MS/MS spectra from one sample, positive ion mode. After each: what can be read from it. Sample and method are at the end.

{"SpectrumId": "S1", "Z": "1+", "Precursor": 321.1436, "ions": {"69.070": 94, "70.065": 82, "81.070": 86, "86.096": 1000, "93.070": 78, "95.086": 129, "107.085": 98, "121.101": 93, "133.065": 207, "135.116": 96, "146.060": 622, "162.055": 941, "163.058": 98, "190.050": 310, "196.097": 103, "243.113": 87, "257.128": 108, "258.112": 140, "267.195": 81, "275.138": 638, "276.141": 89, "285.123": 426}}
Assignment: Likely formula C16H20N2O5 ([M+H]+, ion C16H21N2O5+). Class: Carboxylic acids and derivatives. Elutes at 2.7 min.
Annotated peaks: 285.123: C16H17N2O3+ (2 H2O lost); 275.138: C15H19N2O3+ (CH2O2 lost); 258.112: C15H16NO3+ (CH5NO2 lost); 257.128: C15H17N2O2+ (CH2O2 + H2O lost); 243.113: C14H15N2O2+ (C2H6O3 lost); 196.097: C10H14NO3+ (C6H7NO2 lost); 190.050: C10H8NO3+ (C6H13NO2 lost); 162.055: C9H8NO2+ (C7H13NO3 lost); 146.060: C9H8NO+ (C7H13NO4 lost); 135.116: C10H15+ (C6H6N2O5 lost); 133.065: C9H9O+ (C7H12N2O4 lost); 121.101: C9H13+; 107.085: C8H11+; 95.086: C7H11+; 93.070: C7H9+; 86.096: C5H12N+; 81.070: C6H9+; 70.065: C4H8N+; 69.070: C5H9+

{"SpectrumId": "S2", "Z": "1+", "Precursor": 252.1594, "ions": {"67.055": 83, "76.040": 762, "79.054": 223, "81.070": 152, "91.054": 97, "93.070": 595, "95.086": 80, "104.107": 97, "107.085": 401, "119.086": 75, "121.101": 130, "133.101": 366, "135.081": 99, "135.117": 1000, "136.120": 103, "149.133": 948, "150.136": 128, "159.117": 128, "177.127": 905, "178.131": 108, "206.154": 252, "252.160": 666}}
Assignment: Composition C14H22NO3+; not identified further. Class: Carboxylic acids and derivatives. Elutes at 2.8 min.
Annotated peaks: 252.160: C14H22NO3+ precursor; 206.154: C13H20NO+ (CH2O2 lost); 177.127: C12H17O+ (C2H5NO2 lost); 159.117: C12H15+ (C2H7NO3 lost); 149.133: C11H17+ (C3H5NO3 lost); 135.117: C10H15+ (C4H7NO3 lost); 135.081: C9H11O+ (C5H11NO2 lost); 133.101: C10H13+ (C4H9NO3 lost); 121.101: C9H13+ (C5H9NO3 lost); 119.086: C9H11+ (C5H11NO3 lost); 107.085: C8H11+ (C6H11NO3 lost); 104.107: C5H14NO+ (C9H8O2 lost); 95.086: C7H11+ (C7H11NO3 lost); 93.070: C7H9+ (C7H13NO3 lost); 91.054: C7H7+ (C7H15NO3 lost); 81.070: C6H9+ (C8H13NO3 lost); 79.054: C6H7+ (C8H15NO3 lost); 76.040: C2H6NO2+ (C12H16O lost); 67.055: C5H7+ (C9H15NO3 lost)

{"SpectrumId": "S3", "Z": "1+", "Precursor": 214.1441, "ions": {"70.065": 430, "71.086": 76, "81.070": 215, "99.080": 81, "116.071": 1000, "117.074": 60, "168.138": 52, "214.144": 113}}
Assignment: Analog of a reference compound (CCCCCCCCCCCC(=O)N1CCCC1C(=O)O); mass difference -84.0939, -C6H12. So [M+H]+ of C11H19NO3. Suggests C6H12 fewer (shorter chain). Treat the relationship as a lead only. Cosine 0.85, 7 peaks. Elutes at 3.0 min.
Annotated peaks: 214.144: C11H20NO3+ precursor; 168.138: C10H18NO+ (CH2O2 lost); 116.071: C5H10NO2+ (C6H10O lost); 99.080: C6H11O+ (C5H9NO2 lost); 81.070: C6H9+ (C5H11NO3 lost); 71.086: C5H11+ (C6H9NO3 lost); 70.065: C4H8N+ (C7H12O3 lost)

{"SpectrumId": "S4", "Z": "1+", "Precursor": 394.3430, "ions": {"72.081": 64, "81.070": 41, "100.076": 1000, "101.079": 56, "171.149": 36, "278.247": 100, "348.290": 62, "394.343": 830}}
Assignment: Likely formula C23H43N3O2 ([M+H]+, ion C23H44N3O2+). Elutes at 4.2 min.
Possible structures for C23H43N3O2 [M+H]+ (probability): CCCCCC=CCC=CCCCC(=O)NCCCCNCCCNC(C)=O (in silico), p=0.15; something else, p=0.85
Annotated peaks: 394.343: C23H44N3O2+ precursor; 348.290: C22H38NO2+ (CH6N2 lost); 278.247: C18H32NO+ (C5H12N2O lost); 100.076: C5H10NO+; 81.070: C6H9+; 72.081: C4H10N+

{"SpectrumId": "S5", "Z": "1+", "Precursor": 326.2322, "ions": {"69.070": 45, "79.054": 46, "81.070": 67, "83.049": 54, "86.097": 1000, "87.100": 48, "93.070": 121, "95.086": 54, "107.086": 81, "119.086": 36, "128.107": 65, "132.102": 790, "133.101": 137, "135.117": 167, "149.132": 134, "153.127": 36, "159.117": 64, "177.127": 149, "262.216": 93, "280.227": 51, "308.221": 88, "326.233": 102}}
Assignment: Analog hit: JA-L-Ile | CCC=CCC1C(=O)CCC1CC(=O)NC(C(=O)O)C(C)CC | [M+H]+ | delta +2.0157 | +H2. Ion C18H32NO4+, neutral C18H31NO4. Treat the relationship as a lead only. Elutes at 3.9 min.
Annotated peaks: 326.233: C18H32NO4+ precursor; 308.221: C18H30NO3+ (H2O lost); 280.227: C17H30NO2+ (CH2O2 lost); 262.216: C17H28NO+ (CH2O2 + H2O lost); 177.127: C12H17O+ (C6H15NO3 lost); 153.127: C10H17O+ (C8H15NO3 lost); 149.132: C11H17+ (C7H15NO4 lost); 135.117: C10H15+ (C8H17NO4 lost); 133.101: C10H13+ (C8H19NO4 lost); 132.102: C6H14NO2+ (C12H18O2 lost); 128.107: C7H14NO+ (C11H18O3 lost); 119.086: C9H11+; 107.086: C8H11+; 95.086: C7H11+; 93.070: C7H9+; 86.097: C5H12N+; 83.049: C5H7O+; 81.070: C6H9+; 79.054: C6H7+; 69.070: C5H9+

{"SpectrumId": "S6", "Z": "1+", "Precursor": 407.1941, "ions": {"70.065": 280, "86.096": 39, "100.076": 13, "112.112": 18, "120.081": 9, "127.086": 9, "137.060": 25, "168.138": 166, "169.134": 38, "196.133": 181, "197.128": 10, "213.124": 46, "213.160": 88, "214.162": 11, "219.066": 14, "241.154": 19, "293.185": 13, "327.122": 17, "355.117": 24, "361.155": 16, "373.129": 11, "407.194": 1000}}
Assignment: Likely formula C22H28N2O4 ([M+Na]+, ion C22H28N2NaO4+). Another ion of the same compound would help confirm this. Elutes at 2.9 min.
Annotated peaks: 407.194: C22H28N2NaO4+ precursor; 293.185: C16H25N2O3+ (C6H3NaO lost); 241.154: C12H21N2O3+ (C10H7NaO lost); 219.066: C12H11O4+ (C10H17N2Na lost); 213.160: C11H21N2O2+ (C11H7NaO2 lost); 196.133: C11H18NO2+; 169.134: C9H17N2O+; 168.138: C10H18NO+; 137.060: C8H9O2+; 112.112: C7H14N+; 100.076: C5H10NO+; 86.096: C5H12N+; 70.065: C4H8N+

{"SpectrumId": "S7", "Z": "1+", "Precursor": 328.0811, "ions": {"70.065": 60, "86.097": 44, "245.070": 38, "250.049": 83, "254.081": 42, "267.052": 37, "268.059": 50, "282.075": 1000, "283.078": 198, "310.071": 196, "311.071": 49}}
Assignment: Likely formula C17H13NO6 ([M+H]+, ion C17H14NO6+). Elutes at 2.7 min.
Annotated peaks: 310.071: C17H12NO5+ (H2O lost); 282.075: C16H12NO4+ (CH2O2 lost); 268.059: C15H10NO4+ (C2H4O2 lost); 254.081: C15H12NO3+ (C2H2O3 lost); 250.049: C15H8NO3+ (C2H6O3 lost)

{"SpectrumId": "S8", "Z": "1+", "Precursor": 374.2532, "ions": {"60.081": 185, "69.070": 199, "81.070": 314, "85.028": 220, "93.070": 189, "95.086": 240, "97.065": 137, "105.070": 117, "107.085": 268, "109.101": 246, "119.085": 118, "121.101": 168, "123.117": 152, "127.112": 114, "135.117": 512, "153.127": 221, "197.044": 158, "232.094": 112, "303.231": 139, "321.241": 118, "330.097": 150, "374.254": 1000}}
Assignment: Level 3: CAR 12:1;O2 | C19H35NO6 | [M+H]+. Elutes at 3.0 min.
Annotated peaks: 374.254: C19H36NO6+ precursor; 197.044: C9H9O5+ (C10H27NO lost); 153.127: C10H17O+; 135.117: C10H15+; 127.112: C8H15O+; 123.117: C9H15+; 121.101: C9H13+; 119.085: C9H11+; 109.101: C8H13+; 107.085: C8H11+; 105.070: C8H9+; 97.065: C6H9O+; 95.086: C7H11+; 93.070: C7H9+; 85.028: C4H5O2+; 81.070: C6H9+; 69.070: C5H9+; 60.081: C3H10N+

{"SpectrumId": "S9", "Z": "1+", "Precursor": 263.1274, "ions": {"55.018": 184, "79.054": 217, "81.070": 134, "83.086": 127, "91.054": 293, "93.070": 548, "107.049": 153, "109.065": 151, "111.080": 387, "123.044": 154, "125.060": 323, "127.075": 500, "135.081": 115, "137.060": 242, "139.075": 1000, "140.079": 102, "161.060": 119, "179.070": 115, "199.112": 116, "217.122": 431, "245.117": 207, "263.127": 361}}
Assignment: Composition C15H19O4+; not identified further. Elutes at 2.9 min.
Annotated peaks: 263.127: C15H19O4+ precursor; 245.117: C15H17O3+ (H2O lost); 217.122: C14H17O2+ (CH2O2 lost); 199.112: C14H15O+ (CH2O2 + H2O lost); 179.070: C10H11O3+ (C5H8O lost); 161.060: C10H9O2+ (C5H10O2 lost); 139.075: C8H11O2+ (C7H8O2 lost); 137.060: C8H9O2+ (C7H10O2 lost); 135.081: C9H11O+ (C6H8O3 lost); 127.075: C7H11O2+ (C8H8O2 lost); 125.060: C7H9O2+ (C8H10O2 lost); 123.044: C7H7O2+ (C8H12O2 lost); 111.080: C7H11O+ (C8H8O3 lost); 109.065: C7H9O+ (C8H10O3 lost); 107.049: C7H7O+ (C8H12O3 lost); 93.070: C7H9+ (C8H10O4 lost); 91.054: C7H7+ (C8H12O4 lost); 83.086: C6H11+ (C9H8O4 lost); 81.070: C6H9+ (C9H10O4 lost); 79.054: C6H7+ (C9H12O4 lost); 55.018: C3H3O+

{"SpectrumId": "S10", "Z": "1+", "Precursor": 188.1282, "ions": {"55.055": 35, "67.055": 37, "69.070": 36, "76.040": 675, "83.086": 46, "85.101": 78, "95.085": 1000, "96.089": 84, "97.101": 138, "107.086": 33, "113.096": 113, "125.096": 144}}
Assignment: Likely formula C9H17NO3 ([M+H]+, ion C9H18NO3+). Elutes at 2.7 min.
Possible structures for C9H17NO3 [M+H]+ (probability): N-Heptanoylglycine, CCCCCCC(=O)NCC(=O)O, p=0.47; 4-methylhexanoylglycine, CCC(C)CCC(=O)NCC(=O)O, p=0.14; CC(C)CCCC(=O)NCC(=O)O (in silico), p=0.04; something else, p=0.35
Annotated peaks: 125.096: C8H13O+ (CH5NO2 lost); 113.096: C7H13O+ (C2H5NO2 lost); 97.101: C7H13+ (C2H5NO3 lost); 95.085: C7H11+ (C2H7NO3 lost); 85.101: C6H13+ (C3H5NO3 lost); 83.086: C6H11+ (C3H7NO3 lost); 76.040: C2H6NO2+ (C7H12O lost)

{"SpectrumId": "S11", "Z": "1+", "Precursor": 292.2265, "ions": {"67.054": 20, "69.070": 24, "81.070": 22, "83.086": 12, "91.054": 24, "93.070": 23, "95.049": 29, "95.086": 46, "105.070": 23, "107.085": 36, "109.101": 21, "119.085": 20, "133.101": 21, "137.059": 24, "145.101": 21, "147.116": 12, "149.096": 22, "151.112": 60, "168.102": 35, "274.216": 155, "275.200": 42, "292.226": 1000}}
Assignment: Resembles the [M+H-2H2O]+ spectrum of FA 18:2;O3 (m/z 293.2111); the precursor differs by +HN -O. That gives C18H30NO2+. The formula is firmer than the structure. Elutes at 3.4 min.
Annotated peaks: 292.226: C18H30NO2+ precursor; 275.200: C18H27O2+ (NH3 lost); 274.216: C18H28NO+ (H2O lost); 151.112: C10H15O+ (C8H15NO lost); 149.096: C10H13O+ (C8H17NO lost); 147.116: C11H15+ (C7H15NO2 lost); 145.101: C11H13+ (C7H17NO2 lost); 133.101: C10H13+ (C8H17NO2 lost); 119.085: C9H11+ (C9H19NO2 lost); 109.101: C8H13+ (C10H17NO2 lost); 107.085: C8H11+ (C10H19NO2 lost); 105.070: C8H9+ (C10H21NO2 lost); 95.086: C7H11+ (C11H19NO2 lost); 95.049: C6H7O+ (C12H23NO lost); 93.070: C7H9+ (C11H21NO2 lost); 91.054: C7H7+; 83.086: C6H11+; 81.070: C6H9+; 69.070: C5H9+; 67.054: C5H7+

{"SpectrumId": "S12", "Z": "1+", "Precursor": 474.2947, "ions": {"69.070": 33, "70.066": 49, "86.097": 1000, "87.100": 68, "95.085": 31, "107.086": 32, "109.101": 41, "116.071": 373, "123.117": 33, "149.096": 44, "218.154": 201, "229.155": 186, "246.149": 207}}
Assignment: Composition C26H40N3O5+; not identified further. Class: Carboxylic acids and derivatives. Elutes at 4.2 min.
Annotated peaks: 246.149: C15H20NO2+; 229.155: C11H21N2O3+; 218.154: C14H20NO+; 149.096: C10H13O+; 116.071: C5H10NO2+; 109.101: C8H13+; 86.097: C5H12N+; 70.066: C4H8N+

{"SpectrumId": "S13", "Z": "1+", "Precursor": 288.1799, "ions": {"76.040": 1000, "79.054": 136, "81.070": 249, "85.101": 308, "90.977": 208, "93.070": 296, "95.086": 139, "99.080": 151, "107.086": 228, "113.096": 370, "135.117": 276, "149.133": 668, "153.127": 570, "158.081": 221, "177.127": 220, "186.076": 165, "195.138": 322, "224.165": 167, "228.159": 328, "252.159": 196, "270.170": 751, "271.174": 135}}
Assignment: Likely formula C14H25NO5 ([M+H]+, ion C14H26NO5+). Elutes at 3.2 min.
Annotated peaks: 270.170: C14H24NO4+ (H2O lost); 252.159: C14H22NO3+ (2 H2O lost); 228.159: C12H22NO3+ (C2H4O2 lost); 224.165: C13H22NO2+ (CH2O2 + H2O lost); 195.138: C12H19O2+ (C2H7NO3 lost); 186.076: C8H12NO4+ (C6H14O lost); 177.127: C12H17O+ (C2H9NO4 lost); 158.081: C7H12NO3+ (C7H14O2 lost); 153.127: C10H17O+ (C4H9NO4 lost); 149.133: C11H17+ (C3H9NO5 lost); 135.117: C10H15+ (C4H11NO5 lost); 113.096: C7H13O+ (C7H13NO4 lost); 107.086: C8H11+ (C6H15NO5 lost); 99.080: C6H11O+ (C8H15NO4 lost); 95.086: C7H11+ (C7H15NO5 lost); 93.070: C7H9+ (C7H17NO5 lost); 85.101: C6H13+; 81.070: C6H9+; 79.054: C6H7+; 76.040: C2H6NO2+

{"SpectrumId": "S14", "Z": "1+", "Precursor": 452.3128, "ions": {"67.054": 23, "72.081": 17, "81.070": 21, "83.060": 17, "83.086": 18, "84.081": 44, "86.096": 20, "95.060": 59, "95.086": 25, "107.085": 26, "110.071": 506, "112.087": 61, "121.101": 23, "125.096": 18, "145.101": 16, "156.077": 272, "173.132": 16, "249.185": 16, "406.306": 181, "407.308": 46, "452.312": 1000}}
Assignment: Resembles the [M+H-H2O]+ spectrum of His-CA (CC(CCC(=O)NC(Cc1c[nH]cn1)C(=O)O)C1CCC2C3C(O)CC4CC(O)CCC4(C)C3CC(O)C12C, m/z 528.3432); the precursor differs by -C6H4. That gives C24H42N3O5+. The scaffold is a hypothesis. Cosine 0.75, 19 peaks. Elutes at 3.5 min.
Annotated peaks: 452.312: C24H42N3O5+ precursor; 156.077: C6H10N3O2+; 145.101: C11H13+; 125.096: C8H13O+; 121.101: C9H13+; 112.087: C5H10N3+; 110.071: C5H8N3+; 107.085: C8H11+; 95.086: C7H11+; 95.060: C5H7N2+; 83.086: C6H11+; 83.060: C4H7N2+; 81.070: C6H9+; 67.054: C5H7+

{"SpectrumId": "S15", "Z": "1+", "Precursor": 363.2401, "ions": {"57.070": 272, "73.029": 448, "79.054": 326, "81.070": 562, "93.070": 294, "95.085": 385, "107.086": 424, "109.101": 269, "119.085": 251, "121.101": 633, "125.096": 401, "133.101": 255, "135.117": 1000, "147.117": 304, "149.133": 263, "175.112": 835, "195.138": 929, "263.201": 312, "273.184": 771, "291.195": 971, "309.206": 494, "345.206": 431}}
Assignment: Likely formula C18H34O7 ([M+H]+, ion C18H35O7+). Elutes at 3.0 min.
Annotated peaks: 309.206: C18H29O4+ (3 H2O lost); 291.195: C18H27O3+ (H8O4 lost); 273.184: C18H25O2+ (H10O5 lost); 263.201: C17H27O2+ (CH8O5 lost); 195.138: C12H19O2+ (C6H16O5 lost); 175.112: C12H15O+ (C6H20O6 lost); 149.133: C11H17+; 147.117: C11H15+; 135.117: C10H15+; 133.101: C10H13+; 125.096: C8H13O+; 121.101: C9H13+; 119.085: C9H11+; 109.101: C8H13+; 107.086: C8H11+; 95.085: C7H11+; 93.070: C7H9+; 81.070: C6H9+; 79.054: C6H7+; 73.029: C3H5O2+; 57.070: C4H9+

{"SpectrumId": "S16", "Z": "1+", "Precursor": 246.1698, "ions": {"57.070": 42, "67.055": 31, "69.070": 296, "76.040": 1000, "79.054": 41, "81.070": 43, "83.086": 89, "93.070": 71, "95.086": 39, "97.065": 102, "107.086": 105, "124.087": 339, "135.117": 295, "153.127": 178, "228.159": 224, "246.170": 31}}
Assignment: Composition C12H24NO4+; not identified further. Elutes at 3.5 min.
Annotated peaks: 246.170: C12H24NO4+ precursor; 228.159: C12H22NO3+ (H2O lost); 153.127: C10H17O+ (C2H7NO3 lost); 135.117: C10H15+ (C2H9NO4 lost); 107.086: C8H11+ (C4H13NO4 lost); 97.065: C6H9O+ (C6H15NO3 lost); 93.070: C7H9+ (C5H15NO4 lost); 83.086: C6H11+ (C6H13NO4 lost); 81.070: C6H9+ (C6H15NO4 lost); 79.054: C6H7+ (C6H17NO4 lost); 76.040: C2H6NO2+ (C10H18O2 lost); 69.070: C5H9+ (C7H15NO4 lost); 57.070: C4H9+ (C8H15NO4 lost)

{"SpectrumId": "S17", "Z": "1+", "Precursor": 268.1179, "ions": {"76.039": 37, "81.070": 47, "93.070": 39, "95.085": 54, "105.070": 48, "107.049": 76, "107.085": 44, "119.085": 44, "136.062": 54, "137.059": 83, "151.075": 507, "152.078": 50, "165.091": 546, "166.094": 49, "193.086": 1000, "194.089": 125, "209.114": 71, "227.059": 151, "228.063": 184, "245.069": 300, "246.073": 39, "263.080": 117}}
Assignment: Composition C13H18NO5+; not identified further. Class: Carboxylic acids and derivatives. Elutes at 2.7 min.
Annotated peaks: 193.086: C11H13O3+ (C2H5NO2 lost); 165.091: C10H13O2+ (C3H5NO3 lost); 151.075: C9H11O2+ (C4H7NO3 lost); 137.059: C8H9O2+ (C5H9NO3 lost); 119.085: C9H11+ (C4H7NO5 lost); 107.085: C8H11+ (C5H7NO5 lost); 107.049: C7H7O+ (C6H11NO4 lost); 105.070: C8H9+ (C5H9NO5 lost); 95.085: C7H11+ (C6H7NO5 lost); 81.070: C6H9+ (C7H9NO5 lost)

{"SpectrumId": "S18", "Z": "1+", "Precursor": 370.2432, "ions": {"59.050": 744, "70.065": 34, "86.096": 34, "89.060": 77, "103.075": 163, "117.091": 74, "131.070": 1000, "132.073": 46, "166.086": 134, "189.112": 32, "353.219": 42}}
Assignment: Likely formula C16H32O8 ([M+NH4]+, ion C16H36NO8+). Elutes at 2.7 min.
Annotated peaks: 353.219: C16H33O8+ (NH3 lost); 166.086: C9H12NO2+; 131.070: C6H11O3+; 117.091: C6H13O2+; 103.075: C5H11O2+; 89.060: C4H9O2+; 59.050: C3H7O+

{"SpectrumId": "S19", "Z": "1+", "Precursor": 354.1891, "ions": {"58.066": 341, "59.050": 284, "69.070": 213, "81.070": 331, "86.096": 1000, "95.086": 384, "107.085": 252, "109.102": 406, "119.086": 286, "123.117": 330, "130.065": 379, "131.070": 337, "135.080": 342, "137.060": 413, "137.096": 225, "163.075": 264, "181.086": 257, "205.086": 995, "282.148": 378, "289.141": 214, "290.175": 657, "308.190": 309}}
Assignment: Likely formula C18H27NO6 ([M+H]+, ion C18H28NO6+). Class: Carboxylic acids and derivatives. Elutes at 3.0 min.
Possible structures for C18H27NO6 [M+H]+ (probability): CCC(C)C(NC(=O)CC1CCC(=O)C1CC=CCC(=O)O)C(=O)O, p=0.48; something else, p=0.52
Annotated peaks: 290.175: C17H24NO3+ (CH2O2 + H2O lost); 282.148: C18H20NO2+ (H8O4 lost); 205.086: C12H13O3+ (C6H15NO3 lost); 181.086: C10H13O3+ (C8H15NO3 lost); 163.075: C10H11O2+ (C8H17NO4 lost); 137.096: C9H13O+; 137.060: C8H9O2+; 135.080: C9H11O+; 131.070: C6H11O3+; 130.065: C9H8N+; 123.117: C9H15+; 119.086: C9H11+; 109.102: C8H13+; 107.085: C8H11+; 95.086: C7H11+; 86.096: C5H12N+; 81.070: C6H9+; 69.070: C5H9+; 59.050: C3H7O+; 58.066: C3H8N+

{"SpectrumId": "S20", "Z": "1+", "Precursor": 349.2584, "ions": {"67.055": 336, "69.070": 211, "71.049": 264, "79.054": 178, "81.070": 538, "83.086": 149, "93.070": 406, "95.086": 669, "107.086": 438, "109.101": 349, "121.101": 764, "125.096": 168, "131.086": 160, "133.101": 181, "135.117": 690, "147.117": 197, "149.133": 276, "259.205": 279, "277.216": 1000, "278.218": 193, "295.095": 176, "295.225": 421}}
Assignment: Likely formula C18H36O6 ([M+H]+, ion C18H37O6+). Class: Fatty Acyls. Elutes at 3.0 min.
Possible structures for C18H36O6 [M+H]+ (probability): 9,10,12,13-Tetrahydroxyoctadecanoic acid, CCCCCC(O)C(O)CC(O)C(O)CCCCCCCC(=O)O, p=0.19; O=C(O)CCCCCCCC(O)CCC(O)C(O)CCCCCO (in silico), p=0.05; something else, p=0.76
Annotated peaks: 295.225: C18H31O3+ (3 H2O lost); 277.216: C18H29O2+ (H8O4 lost); 259.205: C18H27O+ (H10O5 lost); 149.133: C11H17+; 147.117: C11H15+; 135.117: C10H15+; 133.101: C10H13+; 131.086: C10H11+; 125.096: C8H13O+; 121.101: C9H13+; 109.101: C8H13+; 107.086: C8H11+; 95.086: C7H11+; 93.070: C7H9+; 83.086: C6H11+; 81.070: C6H9+; 79.054: C6H7+; 71.049: C4H7O+; 69.070: C5H9+; 67.055: C5H7+

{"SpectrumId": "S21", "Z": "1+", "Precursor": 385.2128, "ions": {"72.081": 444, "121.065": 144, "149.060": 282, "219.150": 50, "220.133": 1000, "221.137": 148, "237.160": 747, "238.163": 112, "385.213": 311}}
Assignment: Composition C22H29N2O4+; not identified further. Elutes at 2.9 min.
Annotated peaks: 385.213: C22H29N2O4+ precursor; 237.160: C13H21N2O2+ (C9H8O2 lost); 220.133: C13H18NO2+ (C9H11NO2 lost); 219.150: C13H19N2O+ (C9H10O3 lost); 149.060: C9H9O2+; 121.065: C8H9O+; 72.081: C4H10N+

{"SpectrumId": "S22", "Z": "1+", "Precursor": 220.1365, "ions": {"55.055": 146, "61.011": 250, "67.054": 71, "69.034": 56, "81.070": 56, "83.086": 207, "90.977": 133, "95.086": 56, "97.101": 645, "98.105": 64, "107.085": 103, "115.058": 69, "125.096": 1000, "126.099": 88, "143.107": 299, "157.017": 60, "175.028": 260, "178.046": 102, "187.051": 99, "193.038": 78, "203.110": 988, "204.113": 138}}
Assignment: Composition C10H22NO2S+; not identified further. Elutes at 2.7 min.
Annotated peaks: 203.110: C10H19O2S+ (NH3 lost); 143.107: C8H15O2+ (C2H7NS lost); 125.096: C8H13O+ (C2H9NOS lost); 115.058: C6H11S+ (C4H11NO2 lost); 107.085: C8H11+ (C2H11NO2S lost); 97.101: C7H13+ (C3H9NO2S lost); 95.086: C7H11+ (C3H11NO2S lost); 83.086: C6H11+ (C4H11NO2S lost); 81.070: C6H9+ (C4H13NO2S lost); 69.034: C4H5O+ (C6H17NOS lost); 67.054: C5H7+ (C5H15NO2S lost); 61.011: C2H5S+ (C8H17NO2 lost); 55.055: C4H7+ (C6H15NO2S lost)

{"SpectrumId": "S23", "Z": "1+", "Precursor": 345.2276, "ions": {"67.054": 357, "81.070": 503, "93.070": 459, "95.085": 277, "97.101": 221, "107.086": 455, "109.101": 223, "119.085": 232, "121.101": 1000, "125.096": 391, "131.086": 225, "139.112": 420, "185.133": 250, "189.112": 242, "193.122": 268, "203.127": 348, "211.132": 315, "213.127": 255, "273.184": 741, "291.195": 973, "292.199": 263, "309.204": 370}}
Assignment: Likely formula C18H32O6 ([M+H]+, ion C18H33O6+). Elutes at 3.5 min.
Possible structures for C18H32O6 [M+H]+ (probability): delta14-9-PhytoF, CCC(O)C=CC(O)C1CC(O)C(CCCCCCCC(=O)O)O1, p=0.13; FA 18:2+4O, CCC(O)C1CC(O)C(C=CC(O)CCCCCCCC(=O)O)O1, p=0.08; delta10-13-PhytoF, CCC1OC(C(O)C=CC(O)CCCCCCCC(=O)O)CC1O, p=0.06; delta14-10-PhytoF, CCC(O)C=CC1OC(C(O)CCCCCCCC(=O)O)CC1O, p=0.04; something else, p=0.69
Annotated peaks: 309.204: C18H29O4+ (2 H2O lost); 291.195: C18H27O3+ (3 H2O lost); 273.184: C18H25O2+ (H8O4 lost); 213.127: C15H17O+ (C3H16O5 lost); 211.132: C12H19O3+ (C6H14O3 lost); 203.127: C10H19O4+ (C8H14O2 lost); 189.112: C9H17O4+ (C9H16O2 lost); 185.133: C14H17+ (C4H16O6 lost); 139.112: C9H15O+; 131.086: C10H11+; 125.096: C8H13O+; 121.101: C9H13+; 119.085: C9H11+; 109.101: C8H13+; 107.086: C8H11+; 97.101: C7H13+; 95.085: C7H11+; 93.070: C7H9+; 81.070: C6H9+; 67.054: C5H7+

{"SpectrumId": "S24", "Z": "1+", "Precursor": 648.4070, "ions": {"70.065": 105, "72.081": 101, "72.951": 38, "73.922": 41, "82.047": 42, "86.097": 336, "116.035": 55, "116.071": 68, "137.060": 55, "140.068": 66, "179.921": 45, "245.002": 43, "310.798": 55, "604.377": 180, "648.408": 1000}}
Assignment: Likely formula C30H55N7O7 ([M+Na]+, ion C30H55N7NaO7+). Another ion of the same compound would help confirm this. Elutes at 3.3 min.
Annotated peaks: 648.408: C30H55N7NaO7+ precursor; 604.377: C28H51N7NaO6+ (C2H4O lost); 137.060: C8H9O2+; 116.071: C5H10NO2+; 116.035: C4H6NO3+; 86.097: C5H12N+; 72.081: C4H10N+; 70.065: C4H8N+

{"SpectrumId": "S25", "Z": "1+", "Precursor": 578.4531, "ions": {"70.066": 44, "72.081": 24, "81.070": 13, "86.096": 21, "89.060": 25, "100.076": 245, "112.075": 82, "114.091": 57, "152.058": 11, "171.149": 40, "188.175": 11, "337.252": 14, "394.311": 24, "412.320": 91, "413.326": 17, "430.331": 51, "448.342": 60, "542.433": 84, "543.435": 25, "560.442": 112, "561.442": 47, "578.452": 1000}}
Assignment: Likely formula C33H59N3O5 ([M+H]+, ion C33H60N3O5+). Elutes at 3.5 min.
Possible structures for C33H59N3O5 [M+H]+ (probability): CC(=O)NCCCCNCCCNC(=O)CCC(C)C1CCC2C3C(O)C(O)C4CC(O)CCC4(C)C3CCC12C, p=0.12; N-acetyl-spermidine-CA, CC(=O)NCCCCNCCCNC(=O)CCC(C)C1CCC2C3C(O)CC4CC(O)CCC4(C)C3CC(O)C12C, p=0.09; CC(=O)NCCCNCCCCNC(=O)CCC(C)C1CCC2C3C(O)CC4CC(O)CCC4(C)C3CC(O)C12C (in silico), p=0.03; something else, p=0.76
Annotated peaks: 578.452: C33H60N3O5+ precursor; 560.442: C33H58N3O4+ (H2O lost); 542.433: C33H56N3O3+ (2 H2O lost); 448.342: C27H46NO4+ (C6H14N2O lost); 430.331: C27H44NO3+ (C6H16N2O2 lost); 188.175: C9H22N3O+; 171.149: C9H19N2O+; 114.091: C6H12NO+; 112.075: C6H10NO+; 100.076: C5H10NO+; 86.096: C5H12N+; 81.070: C6H9+; 72.081: C4H10N+; 70.066: C4H8N+

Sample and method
Species: Mus musculus
Acquired on: Q Exactive
Preparation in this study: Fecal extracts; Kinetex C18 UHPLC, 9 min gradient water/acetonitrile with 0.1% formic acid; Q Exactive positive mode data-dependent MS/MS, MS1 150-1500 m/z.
Material: feces
Method: C18 UHPLC, Q Exactive, positive mode
Strain: C57BL/6N
Dataset: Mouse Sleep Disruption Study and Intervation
